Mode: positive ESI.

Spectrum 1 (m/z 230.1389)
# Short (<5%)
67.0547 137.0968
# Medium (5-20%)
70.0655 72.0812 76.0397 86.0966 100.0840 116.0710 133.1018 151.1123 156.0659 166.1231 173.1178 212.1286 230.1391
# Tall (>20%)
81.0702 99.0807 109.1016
C11H20NO4+; most likely C11H19NO4 as [M+H]+. No structure assigned. Likely class: Carboxylic acids and derivatives. tR 137 s.
Peaks: 230.1391 = C11H20NO4+ (precursor) | 212.1286 = C11H18NO3+ loss of H2O | 173.1178 = C9H17O3+ loss of C2H3NO | 166.1231 = C10H16NO+ loss of CH2O2 + H2O | 156.0659 = C7H10NO3+ loss of C4H10O | 151.1123 = C10H15O+ loss of CH5NO3 | 137.0968 = C9H13O+ loss of C2H7NO3 | 133.1018 = C10H13+ loss of CH7NO4 | 116.0710 = C5H10NO2+ | 109.1016 = C8H13+ | 99.0807 = C6H11O+ | 86.0966 = C5H12N+ | 81.0702 = C6H9+ | 76.0397 = C2H6NO2+ | 72.0812 = C4H10N+ | 70.0655 = C4H8N+ | 67.0547 = C5H7+

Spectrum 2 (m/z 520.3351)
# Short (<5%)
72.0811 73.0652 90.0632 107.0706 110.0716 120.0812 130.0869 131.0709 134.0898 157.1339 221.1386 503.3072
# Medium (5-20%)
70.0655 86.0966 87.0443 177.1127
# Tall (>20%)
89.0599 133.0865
Composition C22H50NO12+; not identified further. Likely class: Organooxygen compounds. tR 138 s.
Peaks: 177.1127 = C8H17O4+ | 133.0865 = C6H13O3+ | 89.0599 = C4H9O2+ | 87.0443 = C4H7O2+

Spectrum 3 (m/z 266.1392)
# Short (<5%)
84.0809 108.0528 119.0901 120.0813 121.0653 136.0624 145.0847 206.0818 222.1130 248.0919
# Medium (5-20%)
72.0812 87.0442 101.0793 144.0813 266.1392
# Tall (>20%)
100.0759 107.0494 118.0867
Composition C14H20NO4+; not identified further. tR 141 s.
Peaks: 266.1392 = C14H20NO4+ (precursor) | 206.0818 = C11H12NO3+ loss of C3H8O | 144.0813 = C10H10N+ | 118.0867 = C5H12NO2+ | 107.0494 = C7H7O+ | 100.0759 = C5H10NO+ | 87.0442 = C4H7O2+ | 72.0812 = C4H10N+

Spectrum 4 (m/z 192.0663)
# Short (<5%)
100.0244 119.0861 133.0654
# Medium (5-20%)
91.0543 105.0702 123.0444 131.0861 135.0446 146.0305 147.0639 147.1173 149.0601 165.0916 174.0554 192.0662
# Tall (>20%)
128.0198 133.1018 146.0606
C10H10NO3+; most likely C10H9NO3 as [M+H]+. No structure assigned. tR 142 s.
Ranked candidates for C10H9NO3 [M+H]+: 5-hydroxyindole-3-acetic acid, O=C(O)Cc1c[nH]c2ccc(O)cc12: 41% | (2-oxo-2,3-dihydro-1H-indol-3-yl)acetic acid, O=C(O)CC1C(O)=Nc2ccccc21: 12% | not listed: 47%
Peaks: 192.0662 = C10H10NO3+ (precursor) | 174.0554 = C10H8NO2+ loss of H2O | 149.0601 = C9H9O2+ loss of HNCO | 146.0606 = C9H8NO+ loss of CH2O2 | 135.0446 = C8H7O2+ loss of C2H3NO | 123.0444 = C7H7O2+ loss of C3H3NO | 105.0702 = C8H9+ loss of C2HNO3 | 91.0543 = C7H7+

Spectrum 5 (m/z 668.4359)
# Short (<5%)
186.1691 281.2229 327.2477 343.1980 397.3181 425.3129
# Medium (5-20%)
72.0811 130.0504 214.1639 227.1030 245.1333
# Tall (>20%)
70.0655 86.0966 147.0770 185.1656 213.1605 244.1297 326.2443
C32H58N7O8+; most likely C32H57N7O8 as [M+H]+. No structure assigned. tR 146 s.
Peaks: 343.1980 = C15H27N4O5+ | 326.2443 = C17H32N3O3+ | 281.2229 = C16H29N2O2+ | 244.1297 = C10H18N3O4+ | 227.1030 = C10H15N2O4+ | 213.1605 = C11H21N2O2+ | 185.1656 = C10H21N2O+ | 147.0770 = C5H11N2O3+ | 130.0504 = C5H8NO3+ | 86.0966 = C5H12N+ | 72.0811 = C4H10N+ | 70.0655 = C4H8N+

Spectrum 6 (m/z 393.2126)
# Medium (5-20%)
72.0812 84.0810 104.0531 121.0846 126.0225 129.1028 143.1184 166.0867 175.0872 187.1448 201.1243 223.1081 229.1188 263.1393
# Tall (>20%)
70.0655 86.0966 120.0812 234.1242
C19H29N4O5+; most likely C19H28N4O5 as [M+H]+. No structure assigned. Likely class: Polypeptides. tR 147 s.
Peaks: 263.1393 = C14H19N2O3+ | 234.1242 = C12H16N3O2+ | 229.1188 = C10H17N2O4+ | 223.1081 = C11H15N2O3+ | 201.1243 = C9H17N2O3+ | 187.1448 = C9H19N2O2+ | 175.0872 = C10H11N2O+ | 166.0867 = C9H12NO2+ | 143.1184 = C7H15N2O+ | 129.1028 = C6H13N2O+ | 120.0812 = C8H10N+ | 86.0966 = C5H12N+ | 84.0810 = C5H10N+ | 72.0812 = C4H10N+ | 70.0655 = C4H8N+

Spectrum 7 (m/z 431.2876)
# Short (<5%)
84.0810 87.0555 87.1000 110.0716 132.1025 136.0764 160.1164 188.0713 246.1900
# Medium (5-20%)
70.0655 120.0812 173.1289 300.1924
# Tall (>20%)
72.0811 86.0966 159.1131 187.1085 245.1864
C20H39N4O6+; most likely C20H38N4O6 as [M+H]+. No structure assigned. tR 150 s.
Peaks: 300.1924 = C14H26N3O4+ | 245.1864 = C12H25N2O3+ | 187.1085 = C8H15N2O3+ | 173.1289 = C8H17N2O2+ | 159.1131 = C7H15N2O2+ | 132.1025 = C6H14NO2+ | 120.0812 = C8H10N+ | 86.0966 = C5H12N+ | 84.0810 = C5H10N+ | 72.0811 = C4H10N+ | 70.0655 = C4H8N+

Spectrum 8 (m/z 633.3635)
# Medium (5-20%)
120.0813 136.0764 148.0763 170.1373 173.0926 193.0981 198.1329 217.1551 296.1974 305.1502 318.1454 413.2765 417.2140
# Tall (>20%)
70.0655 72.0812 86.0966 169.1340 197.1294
C31H49N6O8+; most likely C31H48N6O8 as [M+H]+. No structure assigned. tR 152 s.
Ranked candidates for C31H48N6O8 [M+H]+: CC(C)C(NC(=O)C(NC(=O)C(NC(=O)C1CCCN1C(=O)C(Cc1ccc(O)cc1)NC(=O)CN)C(C)C)C(C)C)C(=O)O (in silico): 22% | not listed: 78%
Peaks: 417.2140 = C21H29N4O5+ | 413.2765 = C20H37N4O5+ | 318.1454 = C16H20N3O4+ | 305.1502 = C16H21N2O4+ | 296.1974 = C15H26N3O3+ | 217.1551 = C10H21N2O3+ | 197.1294 = C10H17N2O2+ | 193.0981 = C10H13N2O2+ | 173.0926 = C7H13N2O3+ | 169.1340 = C9H17N2O+ | 148.0763 = C9H10NO+ | 136.0764 = C8H10NO+ | 120.0813 = C8H10N+ | 86.0966 = C5H12N+ | 72.0812 = C4H10N+ | 70.0655 = C4H8N+

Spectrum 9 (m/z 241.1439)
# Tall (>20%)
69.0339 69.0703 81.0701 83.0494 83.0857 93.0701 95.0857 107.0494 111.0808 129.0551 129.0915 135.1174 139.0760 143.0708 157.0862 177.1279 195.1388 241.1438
C13H21O4+; most likely C13H20O4 as [M+H]+. No structure assigned. tR 156 s.
Peaks: 241.1438 = C13H21O4+ (precursor) | 195.1388 = C12H19O2+ loss of CH2O2 | 177.1279 = C12H17O+ loss of CH2O2 + H2O | 157.0862 = C8H13O3+ loss of C5H8O | 143.0708 = C7H11O3+ loss of C6H10O | 139.0760 = C8H11O2+ | 135.1174 = C10H15+ | 129.0915 = C7H13O2+ | 129.0551 = C6H9O3+ | 111.0808 = C7H11O+ | 107.0494 = C7H7O+ | 95.0857 = C7H11+ | 93.0701 = C7H9+ | 83.0857 = C6H11+ | 83.0494 = C5H7O+ | 81.0701 = C6H9+ | 69.0703 = C5H9+ | 69.0339 = C4H5O+

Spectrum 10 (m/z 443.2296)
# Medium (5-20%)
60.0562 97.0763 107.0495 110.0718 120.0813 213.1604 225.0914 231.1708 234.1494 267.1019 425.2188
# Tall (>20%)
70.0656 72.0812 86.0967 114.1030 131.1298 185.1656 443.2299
C23H31N4O5+; most likely C23H30N4O5 as [M+H]+. No structure assigned. tR 157 s.
Peaks: 443.2299 = C23H31N4O5+ (precursor) | 425.2188 = C23H29N4O4+ loss of H2O | 267.1019 = C17H15O3+ | 234.1494 = C14H20NO2+ | 231.1708 = C11H23N2O3+ | 225.0914 = C15H13O2+ | 213.1604 = C11H21N2O2+ | 185.1656 = C10H21N2O+ | 131.1298 = C5H15N4+ | 120.0813 = C8H10N+ | 114.1030 = C5H12N3+ | 110.0718 = C5H8N3+ | 107.0495 = C7H7O+ | 97.0763 = C5H9N2+ | 86.0967 = C5H12N+ | 72.0812 = C4H10N+ | 70.0656 = C4H8N+

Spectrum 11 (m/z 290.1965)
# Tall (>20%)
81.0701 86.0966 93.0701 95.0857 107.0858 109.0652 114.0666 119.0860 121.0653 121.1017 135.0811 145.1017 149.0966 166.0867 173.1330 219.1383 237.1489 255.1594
Composition C14H28NO5+; not identified further. tR 158 s.
Peaks: 255.1594 = C14H23O4+ loss of H2O + NH3 | 237.1489 = C14H21O3+ loss of 2 H2O + NH3 | 219.1383 = C14H19O2+ loss of H9NO3 | 173.1330 = C13H17+ | 149.0966 = C10H13O+ | 145.1017 = C11H13+ | 135.0811 = C9H11O+ | 121.0653 = C8H9O+ | 119.0860 = C9H11+ | 109.0652 = C7H9O+ | 107.0858 = C8H11+ | 95.0857 = C7H11+ | 93.0701 = C7H9+ | 81.0701 = C6H9+

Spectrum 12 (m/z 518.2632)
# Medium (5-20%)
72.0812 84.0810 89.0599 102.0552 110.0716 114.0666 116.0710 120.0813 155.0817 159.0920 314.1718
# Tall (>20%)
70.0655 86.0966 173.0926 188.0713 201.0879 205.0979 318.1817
C25H36N5O7+; most likely C25H35N5O7 as [M+H]+. No structure assigned. tR 160 s.
Peaks: 318.1817 = C17H24N3O3+ | 314.1718 = C14H24N3O5+ | 205.0979 = C11H13N2O2+ | 201.0879 = C8H13N2O4+ | 188.0713 = C11H10NO2+ | 173.0926 = C7H13N2O3+ | 159.0920 = C10H11N2+ | 155.0817 = C7H11N2O2+ | 120.0813 = C8H10N+ | 116.0710 = C5H10NO2+ | 114.0666 = C4H8N3O+ | 110.0716 = C5H8N3+ | 102.0552 = C4H8NO2+ | 86.0966 = C5H12N+ | 84.0810 = C5H10N+ | 72.0812 = C4H10N+ | 70.0655 = C4H8N+

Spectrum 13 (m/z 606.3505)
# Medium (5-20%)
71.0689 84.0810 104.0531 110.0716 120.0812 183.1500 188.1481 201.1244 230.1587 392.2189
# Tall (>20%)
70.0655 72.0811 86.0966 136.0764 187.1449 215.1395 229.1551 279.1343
C30H48N5O8+; most likely C30H47N5O8 as [M+H]+. No structure assigned. tR 161 s.
Peaks: 392.2189 = C20H30N3O5+ | 279.1343 = C14H19N2O4+ | 229.1551 = C11H21N2O3+ | 215.1395 = C10H19N2O3+ | 201.1244 = C9H17N2O3+ | 187.1449 = C9H19N2O2+ | 183.1500 = C10H19N2O+ | 136.0764 = C8H10NO+ | 120.0812 = C8H10N+ | 110.0716 = C5H8N3+ | 86.0966 = C5H12N+ | 84.0810 = C5H10N+ | 72.0811 = C4H10N+ | 70.0655 = C4H8N+

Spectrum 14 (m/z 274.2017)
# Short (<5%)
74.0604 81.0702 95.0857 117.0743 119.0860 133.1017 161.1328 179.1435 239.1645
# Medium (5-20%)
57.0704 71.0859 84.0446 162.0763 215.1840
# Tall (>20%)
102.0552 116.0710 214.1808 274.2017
C14H28NO4+; most likely C14H27NO4 as [M+H]+. No structure assigned. tR 162 s.
Peaks: 274.2017 = C14H28NO4+ (precursor) | 214.1808 = C12H24NO2+ loss of C2H4O2 | 162.0763 = C6H12NO4+ | 161.1328 = C12H17+ | 116.0710 = C5H10NO2+ | 102.0552 = C4H8NO2+ | 84.0446 = C4H6NO+ | 71.0859 = C5H11+ | 57.0704 = C4H9+

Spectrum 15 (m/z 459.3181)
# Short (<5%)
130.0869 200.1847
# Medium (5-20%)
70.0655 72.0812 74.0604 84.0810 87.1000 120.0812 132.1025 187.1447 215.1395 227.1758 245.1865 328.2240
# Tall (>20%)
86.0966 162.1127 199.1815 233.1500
C22H43N4O6+; most likely C22H42N4O6 as [M+H]+. No structure assigned. Likely class: Polypeptides. tR 163 s.
Peaks: 328.2240 = C16H30N3O4+ | 245.1865 = C12H25N2O3+ | 233.1500 = C10H21N2O4+ | 227.1758 = C12H23N2O2+ | 215.1395 = C10H19N2O3+ | 199.1815 = C11H23N2O+ | 187.1447 = C9H19N2O2+ | 162.1127 = C7H16NO3+ | 132.1025 = C6H14NO2+ | 130.0869 = C6H12NO2+ | 120.0812 = C8H10N+ | 86.0966 = C5H12N+ | 84.0810 = C5H10N+ | 74.0604 = C3H8NO+ | 72.0812 = C4H10N+ | 70.0655 = C4H8N+

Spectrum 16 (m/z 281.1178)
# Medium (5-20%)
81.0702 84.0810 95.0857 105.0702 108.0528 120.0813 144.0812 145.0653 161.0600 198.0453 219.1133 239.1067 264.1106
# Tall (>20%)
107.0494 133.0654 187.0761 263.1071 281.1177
The ion is best explained as C18H17O3+. tR 165 s.
Peaks: 281.1177 = C18H17O3+ (precursor) | 263.1071 = C18H15O2+ loss of H2O | 239.1067 = C16H15O2+ loss of C2H2O | 187.0761 = C12H11O2+ loss of C6H6O | 161.0600 = C10H9O2+ | 145.0653 = C10H9O+ | 133.0654 = C9H9O+ | 107.0494 = C7H7O+ | 105.0702 = C8H9+ | 95.0857 = C7H11+ | 81.0702 = C6H9+

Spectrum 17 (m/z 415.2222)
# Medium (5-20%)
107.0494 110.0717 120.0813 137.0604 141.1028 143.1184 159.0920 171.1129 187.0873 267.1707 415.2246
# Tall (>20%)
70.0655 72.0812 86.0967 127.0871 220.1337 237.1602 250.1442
C23H31N2O5+; most likely C23H30N2O5 as [M+H]+. No structure assigned. tR 165 s.
Ranked candidates for C23H30N2O5 [M+H]+: COc1cc(CCC(=O)NCCCCNC(=O)CCc2ccc(O)cc2)ccc1O (in silico): 21% | not listed: 79%
Peaks: 415.2246 = C23H31N2O5+ (precursor) | 267.1707 = C14H23N2O3+ | 250.1442 = C14H20NO3+ | 237.1602 = C13H21N2O2+ | 220.1337 = C13H18NO2+ | 187.0873 = C11H11N2O+ | 171.1129 = C8H15N2O2+ | 159.0920 = C10H11N2+ | 143.1184 = C7H15N2O+ | 141.1028 = C7H13N2O+ | 137.0604 = C8H9O2+ | 127.0871 = C6H11N2O+ | 120.0813 = C8H10N+ | 107.0494 = C7H7O+ | 86.0967 = C5H12N+ | 72.0812 = C4H10N+ | 70.0655 = C4H8N+

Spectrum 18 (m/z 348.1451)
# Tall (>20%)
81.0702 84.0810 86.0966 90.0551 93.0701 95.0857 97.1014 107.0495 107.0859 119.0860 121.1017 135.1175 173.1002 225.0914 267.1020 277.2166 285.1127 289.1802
Composition C18H22NO6+; not identified further. tR 167 s.
Peaks: 285.1127 = C17H17O4+ loss of CH5NO2 | 267.1020 = C17H15O3+ loss of CH7NO3 | 225.0914 = C15H13O2+ | 135.1175 = C10H15+ | 119.0860 = C9H11+ | 107.0859 = C8H11+ | 107.0495 = C7H7O+ | 97.1014 = C7H13+ | 95.0857 = C7H11+ | 93.0701 = C7H9+ | 81.0702 = C6H9+

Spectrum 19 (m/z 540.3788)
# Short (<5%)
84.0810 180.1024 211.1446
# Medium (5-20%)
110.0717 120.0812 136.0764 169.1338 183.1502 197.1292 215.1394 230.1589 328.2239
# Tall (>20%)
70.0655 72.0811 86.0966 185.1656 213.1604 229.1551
C27H50N5O6+; most likely C27H49N5O6 as [M+H]+. No structure assigned. tR 170 s.
Peaks: 328.2239 = C16H30N3O4+ | 229.1551 = C11H21N2O3+ | 215.1394 = C10H19N2O3+ | 213.1604 = C11H21N2O2+ | 211.1446 = C11H19N2O2+ | 197.1292 = C10H17N2O2+ | 185.1656 = C10H21N2O+ | 183.1502 = C10H19N2O+ | 180.1024 = C10H14NO2+ | 169.1338 = C9H17N2O+ | 136.0764 = C8H10NO+ | 120.0812 = C8H10N+ | 110.0717 = C5H8N3+ | 86.0966 = C5H12N+ | 84.0810 = C5H10N+ | 72.0811 = C4H10N+ | 70.0655 = C4H8N+

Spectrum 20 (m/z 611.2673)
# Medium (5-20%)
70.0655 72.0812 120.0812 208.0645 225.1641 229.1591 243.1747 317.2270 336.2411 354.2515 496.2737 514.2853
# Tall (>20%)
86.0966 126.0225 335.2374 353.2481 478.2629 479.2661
C26H47N2O10S2+; most likely C26H43NO10S2 as [M+NH4]+. No structure assigned. Likely class: Steroids and steroid derivatives. tR 171 s.
Ranked candidates for C26H43NO10S2 [M+NH4]+: Taurocholenate sulfate, CC(C=CC(=O)NCCS(=O)(=O)O)C1CCC2C3C(O)CC4CC(OS(=O)(=O)O)CCC4(C)C3CC(O)C12C: 10% | CC(CCC(=O)NCCS(=O)(=O)O)C1CCC2C3C(OS(=O)(=O)O)CC4CC(=O)CCC4(C)C3CC(O)C12C (in silico): 7% | CC(CCC(=O)NCCS(=O)(=O)O)C1CCC2C3C(O)CC4CC(=O)CCC4(C)C3CC(OS(=O)(=O)O)C12C (in silico): 4% | not listed: 79%
Peaks: 514.2853 = C26H44NO7S+ loss of H3NO3S | 243.1747 = C17H23O+ | 229.1591 = C16H21O+ | 225.1641 = C17H21+ | 208.0645 = C7H14NO4S+ | 126.0225 = C2H8NO3S+ | 120.0812 = C8H10N+ | 86.0966 = C5H12N+ | 72.0812 = C4H10N+ | 70.0655 = C4H8N+

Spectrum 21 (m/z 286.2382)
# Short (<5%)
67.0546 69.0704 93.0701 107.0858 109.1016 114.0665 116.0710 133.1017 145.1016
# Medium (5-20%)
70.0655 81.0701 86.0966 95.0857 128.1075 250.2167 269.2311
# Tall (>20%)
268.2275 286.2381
C16H32NO3+; most likely C16H31NO3 as [M+H]+. No structure assigned. tR 171 s.
Ranked candidates for C16H31NO3 [M+H]+: CC1NC(CCCCCCCCCC(=O)O)CCC1O (in silico): 13% | not listed: 87%
Peaks: 286.2381 = C16H32NO3+ (precursor) | 268.2275 = C16H30NO2+ loss of H2O | 250.2167 = C16H28NO+ loss of 2 H2O | 145.1016 = C11H13+ | 133.1017 = C10H13+ | 128.1075 = C7H14NO+ | 116.0710 = C5H10NO2+ | 109.1016 = C8H13+ | 107.0858 = C8H11+ | 95.0857 = C7H11+ | 93.0701 = C7H9+ | 86.0966 = C5H12N+ | 81.0701 = C6H9+ | 70.0655 = C4H8N+ | 69.0704 = C5H9+ | 67.0546 = C5H7+

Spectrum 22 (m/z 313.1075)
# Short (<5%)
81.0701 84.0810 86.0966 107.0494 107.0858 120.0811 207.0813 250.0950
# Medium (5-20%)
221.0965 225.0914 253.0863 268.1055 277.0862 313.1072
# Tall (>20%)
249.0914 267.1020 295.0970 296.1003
C18H17O5+; most likely C18H16O5 as [M+H]+. No structure assigned. tR 173 s.
Peaks: 313.1072 = C18H17O5+ (precursor) | 295.0970 = C18H15O4+ loss of H2O | 277.0862 = C18H13O3+ loss of 2 H2O | 267.1020 = C17H15O3+ loss of CH2O2 | 253.0863 = C16H13O3+ loss of C2H4O2 | 249.0914 = C17H13O2+ loss of CH2O2 + H2O | 225.0914 = C15H13O2+ loss of C3H4O3 | 221.0965 = C16H13O+ loss of C2H4O4 | 207.0813 = C15H11O+

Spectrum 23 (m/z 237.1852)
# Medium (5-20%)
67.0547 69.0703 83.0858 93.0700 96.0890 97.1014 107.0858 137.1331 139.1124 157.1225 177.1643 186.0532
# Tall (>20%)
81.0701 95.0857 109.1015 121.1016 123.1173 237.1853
C15H25O2+; most likely C15H24O2 as [M+H]+. No structure assigned. tR 174 s.
Peaks: 237.1853 = C15H25O2+ (precursor) | 177.1643 = C13H21+ loss of C2H4O2 | 157.1225 = C9H17O2+ loss of C6H8 | 139.1124 = C9H15O+ loss of C6H10O | 137.1331 = C10H17+ | 123.1173 = C9H15+ | 109.1015 = C8H13+ | 107.0858 = C8H11+ | 97.1014 = C7H13+ | 95.0857 = C7H11+ | 93.0700 = C7H9+ | 83.0858 = C6H11+ | 81.0701 = C6H9+ | 69.0703 = C5H9+ | 67.0547 = C5H7+

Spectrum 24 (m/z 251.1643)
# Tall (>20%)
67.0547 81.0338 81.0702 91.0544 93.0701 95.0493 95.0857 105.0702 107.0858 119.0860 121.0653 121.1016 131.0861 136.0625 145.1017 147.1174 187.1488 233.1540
Composition C15H23O3+; not identified further. tR 176 s.
Ranked candidates for C15H22O3 [M+H]+: 11-(furan-2-yl)undec-9-enoic acid, O=C(O)CCCCCCCC=CCc1ccco1: 19% | not listed: 81%
Peaks: 233.1540 = C15H21O2+ loss of H2O | 187.1488 = C14H19+ loss of CH2O2 + H2O | 147.1174 = C11H15+ | 145.1017 = C11H13+ | 131.0861 = C10H11+ | 121.0653 = C8H9O+ | 119.0860 = C9H11+ | 107.0858 = C8H11+ | 105.0702 = C8H9+ | 95.0857 = C7H11+ | 95.0493 = C6H7O+ | 93.0701 = C7H9+ | 91.0544 = C7H7+ | 81.0702 = C6H9+ | 81.0338 = C5H5O+ | 67.0547 = C5H7+

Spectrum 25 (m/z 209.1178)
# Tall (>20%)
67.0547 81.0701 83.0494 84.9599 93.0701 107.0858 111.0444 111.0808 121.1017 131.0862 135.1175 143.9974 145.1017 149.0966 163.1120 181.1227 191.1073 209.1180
Composition C12H17O3+; not identified further. tR 178 s.
Peaks: 209.1180 = C12H17O3+ (precursor) | 191.1073 = C12H15O2+ loss of H2O | 181.1227 = C11H17O2+ loss of CO | 163.1120 = C11H15O+ loss of CH2O2 | 149.0966 = C10H13O+ loss of C2H4O2 | 145.1017 = C11H13+ loss of CH2O2 + H2O | 135.1175 = C10H15+ loss of C2H2O3 | 131.0862 = C10H11+ loss of C2H6O3 | 111.0808 = C7H11O+ loss of C5H6O2 | 111.0444 = C6H7O2+ loss of C6H10O | 107.0858 = C8H11+ | 93.0701 = C7H9+ | 83.0494 = C5H7O+ | 81.0701 = C6H9+ | 67.0547 = C5H7+

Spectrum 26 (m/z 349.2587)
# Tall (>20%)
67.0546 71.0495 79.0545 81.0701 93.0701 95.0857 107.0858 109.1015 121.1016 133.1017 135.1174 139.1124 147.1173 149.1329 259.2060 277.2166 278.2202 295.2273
C18H37O6+; most likely C18H36O6 as [M+H]+. No structure assigned. tR 180 s.
Ranked candidates for C18H36O6 [M+H]+: 9,10,12,13-Tetrahydroxyoctadecanoic acid, CCCCCC(O)C(O)CC(O)C(O)CCCCCCCC(=O)O: 19% | O=C(O)CCCCCCCC(O)CCC(O)C(O)CCCCCO (in silico): 5% | not listed: 76%
Peaks: 295.2273 = C18H31O3+ loss of 3 H2O | 277.2166 = C18H29O2+ loss of H8O4 | 259.2060 = C18H27O+ loss of H10O5 | 149.1329 = C11H17+ | 147.1173 = C11H15+ | 139.1124 = C9H15O+ | 135.1174 = C10H15+ | 133.1017 = C10H13+ | 109.1015 = C8H13+ | 107.0858 = C8H11+ | 95.0857 = C7H11+ | 93.0701 = C7H9+ | 81.0701 = C6H9+ | 79.0545 = C6H7+ | 71.0495 = C4H7O+ | 67.0546 = C5H7+

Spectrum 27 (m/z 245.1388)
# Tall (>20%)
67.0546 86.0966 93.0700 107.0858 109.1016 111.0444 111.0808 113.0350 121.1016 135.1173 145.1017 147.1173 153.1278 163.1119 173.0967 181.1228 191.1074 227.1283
Formula C12H20O5 ([M+H]+), rings plus double bonds: 3. No structure assigned. tR 180 s.
Peaks: 227.1283 = C12H19O4+ loss of H2O | 191.1074 = C12H15O2+ loss of 3 H2O | 181.1228 = C11H17O2+ loss of CH2O2 + H2O | 173.0967 = C12H13O+ loss of H8O4 | 163.1119 = C11H15O+ loss of CH6O4 | 153.1278 = C10H17O+ loss of C2H4O4 | 147.1173 = C11H15+ loss of CH6O5 | 145.1017 = C11H13+ | 135.1173 = C10H15+ | 111.0808 = C7H11O+ | 111.0444 = C6H7O2+ | 109.1016 = C8H13+ | 107.0858 = C8H11+ | 93.0700 = C7H9+ | 67.0546 = C5H7+

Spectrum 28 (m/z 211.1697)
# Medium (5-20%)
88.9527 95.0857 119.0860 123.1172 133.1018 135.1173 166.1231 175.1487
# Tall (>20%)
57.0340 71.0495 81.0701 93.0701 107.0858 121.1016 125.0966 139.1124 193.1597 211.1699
C13H23O2+; most likely C13H22O2 as [M+H]+. No structure assigned. tR 182 s.
Peaks: 211.1699 = C13H23O2+ (precursor) | 193.1597 = C13H21O+ loss of H2O | 175.1487 = C13H19+ loss of 2 H2O | 139.1124 = C9H15O+ loss of C4H8O | 135.1173 = C10H15+ loss of C3H8O2 | 133.1018 = C10H13+ loss of C3H10O2 | 125.0966 = C8H13O+ loss of C5H10O | 123.1172 = C9H15+ loss of C4H8O2 | 107.0858 = C8H11+ | 95.0857 = C7H11+ | 93.0701 = C7H9+ | 81.0701 = C6H9+ | 71.0495 = C4H7O+ | 57.0340 = C3H5O+

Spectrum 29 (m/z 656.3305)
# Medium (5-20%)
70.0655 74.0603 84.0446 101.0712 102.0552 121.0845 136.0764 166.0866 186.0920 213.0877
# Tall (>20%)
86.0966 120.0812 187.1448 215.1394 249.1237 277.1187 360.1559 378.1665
C33H46N5O9+; most likely C33H45N5O9 as [M+H]+. No structure assigned. tR 184 s.
Ranked candidates for C33H45N5O9 [M+H]+: CCC(C)C(NC(=O)C(NC(=O)C(CCC(=O)O)NC(=O)C(N)Cc1ccccc1)C(C)O)C(=O)NC(Cc1ccccc1)C(=O)O (in silico): 7% | CC(C)CC(NC(=O)C(NC(=O)C(CCC(=O)O)NC(=O)C(N)Cc1ccccc1)C(C)O)C(=O)NC(Cc1ccccc1)C(=O)O (in silico): 6% | not listed: 87%
Peaks: 378.1665 = C18H24N3O6+ | 360.1559 = C18H22N3O5+ | 277.1187 = C14H17N2O4+ | 249.1237 = C13H17N2O3+ | 215.1394 = C10H19N2O3+ | 213.0877 = C9H13N2O4+ | 187.1448 = C9H19N2O2+ | 186.0920 = C12H12NO+ | 166.0866 = C9H12NO2+ | 136.0764 = C8H10NO+ | 120.0812 = C8H10N+ | 102.0552 = C4H8NO2+ | 101.0712 = C4H9N2O+ | 86.0966 = C5H12N+ | 84.0446 = C4H6NO+ | 74.0603 = C3H8NO+ | 70.0655 = C4H8N+

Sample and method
Sample origin: Mus musculus
Acquired on: Q Exactive
Material: feces
Study: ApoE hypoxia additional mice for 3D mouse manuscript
Keywords: bile acids, murine
